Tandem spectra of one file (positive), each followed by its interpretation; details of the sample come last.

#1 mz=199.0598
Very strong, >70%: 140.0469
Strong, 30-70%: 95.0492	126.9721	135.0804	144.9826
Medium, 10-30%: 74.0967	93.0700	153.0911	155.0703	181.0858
C9H11O5+; most likely C9H10O5 as [M+H]+. No structure assigned. Elutes at 516 s.
Structure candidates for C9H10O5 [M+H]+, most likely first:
Syringic acid, COc1cc(C(=O)O)cc(OC)c1O 19%
3-Hydroxy-4,5-dimethoxybenzoic acid, COc1cc(C(=O)O)cc(O)c1OC 16%
not listed 65%
Peaks:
155.0703 C8H11O3+ (CO2 lost)
140.0469 C7H8O3+•
95.0492 C6H7O+ (C3H4O4 lost)
93.0700 C7H9+ (C2H2O5 lost)

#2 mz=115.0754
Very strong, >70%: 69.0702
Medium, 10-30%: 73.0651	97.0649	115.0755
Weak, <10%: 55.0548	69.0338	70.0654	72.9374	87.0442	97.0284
C6H11O2+; most likely C6H10O2 as [M+H]+. No structure assigned. Elutes at 515 s.
Structure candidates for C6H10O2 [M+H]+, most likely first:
Caprolactone, O=C1CCCCCO1 16%
5-Hexanolide, CC1CCCC(=O)O1 5%
Gamma-Caprolactone, CCC1CCC(=O)O1 4%
not listed 75%
Peaks:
115.0755 precursor
97.0649 C6H9O+ (H2O lost)
87.0442 C4H7O2+ (C2H4 lost)
73.0651 C4H9O+ (C2H2O lost)
69.0702 C5H9+ (CH2O2 lost)
69.0338 C4H5O+ (C2H6O lost)
55.0548 C4H7+ (C2H4O2 lost)

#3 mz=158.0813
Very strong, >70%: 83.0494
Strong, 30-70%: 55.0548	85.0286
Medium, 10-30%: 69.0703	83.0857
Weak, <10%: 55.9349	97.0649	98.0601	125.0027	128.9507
Ion formula C7H12NO3+; adduct and structure open. Elutes at 526 s.
Peaks:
98.0601 C5H8NO+ (C2H4O2 lost)
97.0649 C6H9O+ (CH3NO2 lost)
85.0286 C4H5O2+ (C3H7NO lost)
83.0857 C6H11+ (CHNO3 lost)
83.0494 C5H7O+ (C2H5NO2 lost)
69.0703 C5H9+ (C2H3NO3 lost)
55.0548 C4H7+ (C3H5NO3 lost)

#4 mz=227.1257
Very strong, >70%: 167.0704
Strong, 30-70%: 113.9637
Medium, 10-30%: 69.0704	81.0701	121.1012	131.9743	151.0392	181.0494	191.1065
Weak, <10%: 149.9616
Ion formula C12H19O4+; adduct and structure open. Elutes at 516 s.
Peaks:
191.1065 C12H15O2+ (2 H2O lost)
167.0704 C9H11O3+ (C3H8O lost)
121.1012 C9H13+ (C3H6O4 lost)
81.0701 C6H9+ (C6H10O4 lost)
69.0704 C5H9+ (C7H10O4 lost)

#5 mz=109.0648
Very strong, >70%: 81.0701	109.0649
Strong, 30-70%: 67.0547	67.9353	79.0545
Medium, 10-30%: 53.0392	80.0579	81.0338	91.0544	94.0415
Ion formula C7H9O+; adduct and structure open. Elutes at 523 s.
Peaks:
109.0649 precursor
94.0415 C6H6O+•
91.0544 C7H7+ (H2O lost)
81.0701 C6H9+ (CO lost)
81.0338 C5H5O+ (C2H4 lost)
79.0545 C6H7+ (CH2O lost)
67.0547 C5H7+ (C2H2O lost)
53.0392 C4H5+ (C3H4O lost)

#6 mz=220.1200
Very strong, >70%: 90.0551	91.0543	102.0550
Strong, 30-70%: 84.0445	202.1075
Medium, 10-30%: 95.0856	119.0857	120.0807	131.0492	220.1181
Ion formula C9H18NO5+; adduct and structure open. Elutes at 528 s.
Peaks:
220.1181 precursor
202.1075 C9H16NO4+ (H2O lost)
131.0492 C9H7O+ (H11NO4 lost)
120.0807 C8H10N+ (CH8O5 lost)
102.0550 C4H8NO2+ (C5H10O3 lost)
95.0856 C7H11+ (C2H7NO5 lost)
91.0543 C7H7+ (C2H11NO5 lost)
90.0551 C3H8NO2+ (C6H10O3 lost)
84.0445 C4H6NO+ (C5H12O4 lost)

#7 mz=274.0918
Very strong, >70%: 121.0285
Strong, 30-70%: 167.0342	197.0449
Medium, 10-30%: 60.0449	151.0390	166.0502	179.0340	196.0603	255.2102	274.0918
Ion formula C11H16NO7+; adduct and structure open. Elutes at 516 s.
Peaks:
274.0918 precursor
197.0449 C9H9O5+ (C2H7NO2 lost)
196.0603 C9H10NO4+ (C2H6O3 lost)
179.0340 C9H7O4+ (C2H9NO3 lost)
167.0342 C8H7O4+ (C3H9NO3 lost)
166.0502 C8H8NO3+ (C3H8O4 lost)
151.0390 C8H7O3+ (C3H9NO4 lost)
121.0285 C7H5O2+ (C4H11NO5 lost)
60.0449 C2H6NO+

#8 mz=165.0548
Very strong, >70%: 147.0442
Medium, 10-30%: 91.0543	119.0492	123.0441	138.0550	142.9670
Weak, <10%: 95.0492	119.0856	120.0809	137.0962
Ion formula C9H9O3+; adduct and structure open. Possibly formed in the source. Elutes at 513 s.
Peaks:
147.0442 C9H7O2+ (H2O lost)
123.0441 C7H7O2+ (C2H2O lost)
119.0492 C8H7O+ (CH2O2 lost)
95.0492 C6H7O+ (C3H2O2 lost)
91.0543 C7H7+ (C2H2O3 lost)

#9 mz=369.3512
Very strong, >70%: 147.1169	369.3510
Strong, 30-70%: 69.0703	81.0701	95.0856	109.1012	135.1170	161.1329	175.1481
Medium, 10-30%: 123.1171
Ion formula C27H45+; adduct and structure open. Likely class: Steroids and steroid derivatives. Elutes at 517 s.
Peaks:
369.3510 precursor
175.1481 C13H19+ (C14H26 lost)
161.1329 C12H17+
147.1169 C11H15+
135.1170 C10H15+
123.1171 C9H15+
109.1012 C8H13+
95.0856 C7H11+
81.0701 C6H9+
69.0703 C5H9+

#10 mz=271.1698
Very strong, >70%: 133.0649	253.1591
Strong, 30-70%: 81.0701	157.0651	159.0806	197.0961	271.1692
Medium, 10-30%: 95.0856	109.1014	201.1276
[M+H]+ of C18H22O2. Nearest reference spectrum Estrone, C1CC(=O)C2(C)CCC3c4ccc(O)cc4CCC3C12; the fit is partial, so an isomer is as likely. Elutes at 517 s.
Peaks:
271.1692 precursor
253.1591 C18H21O+ (H2O lost)
201.1276 C14H17O+ (C4H6O lost)
197.0961 C14H13O+ (C4H10O lost)
159.0806 C11H11O+ (C7H12O lost)
157.0651 C11H9O+ (C7H14O lost)
133.0649 C9H9O+ (C9H14O lost)
109.1014 C8H13+ (C10H10O2 lost)
95.0856 C7H11+ (C11H12O2 lost)
81.0701 C6H9+ (C12H14O2 lost)

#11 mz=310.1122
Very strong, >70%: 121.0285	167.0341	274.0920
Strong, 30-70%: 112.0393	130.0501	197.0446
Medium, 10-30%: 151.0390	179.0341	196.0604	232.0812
Putatively N-acetylneuraminate (C11H19NO9, [M+H]+): CC(O)=NC1C(O)CC(O)(C(=O)O)OC1C(O)C(O)CO Could also be Aceneuramic acid (CC(=O)NC(C(O)CC(=O)C(=O)O)C(O)C(O)C(O)CO). Elutes at 514 s.
Peaks:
274.0920 C11H16NO7+ (2 H2O lost)
232.0812 C9H14NO6+ (C2H6O3 lost)
197.0446 C9H9O5+ (C2H11NO4 lost)
196.0604 C9H10NO4+ (C2H10O5 lost)
179.0341 C9H7O4+ (C2H13NO5 lost)
167.0341 C8H7O4+ (C3H13NO5 lost)
151.0390 C8H7O3+ (C3H13NO6 lost)
130.0501 C5H8NO3+ (C6H12O6 lost)
121.0285 C7H5O2+ (C4H15NO7 lost)
112.0393 C5H6NO2+ (C6H14O7 lost)

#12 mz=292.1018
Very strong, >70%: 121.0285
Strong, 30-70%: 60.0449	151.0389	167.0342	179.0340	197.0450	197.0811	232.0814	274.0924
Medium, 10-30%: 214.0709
Ion formula C11H18NO8+; adduct and structure open. Elutes at 524 s.
Peaks:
274.0924 C11H16NO7+ (H2O lost)
232.0814 C9H14NO6+ (C2H4O2 lost)
214.0709 C9H12NO5+ (C2H6O3 lost)
197.0811 C10H13O4+ (CH5NO4 lost)
197.0450 C9H9O5+ (C2H9NO3 lost)
179.0340 C9H7O4+ (C2H11NO4 lost)
167.0342 C8H7O4+ (C3H11NO4 lost)
151.0389 C8H7O3+ (C3H11NO5 lost)
121.0285 C7H5O2+ (C4H13NO6 lost)
60.0449 C2H6NO+

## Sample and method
Species: Homo sapiens
Mass spectrometer: Q Exactive
Method: C18 positive ESI, Q Exactive
Clinical group: healthy
Material: urine
Extract: methanol
Title: Amerindians UrbanizationGradient
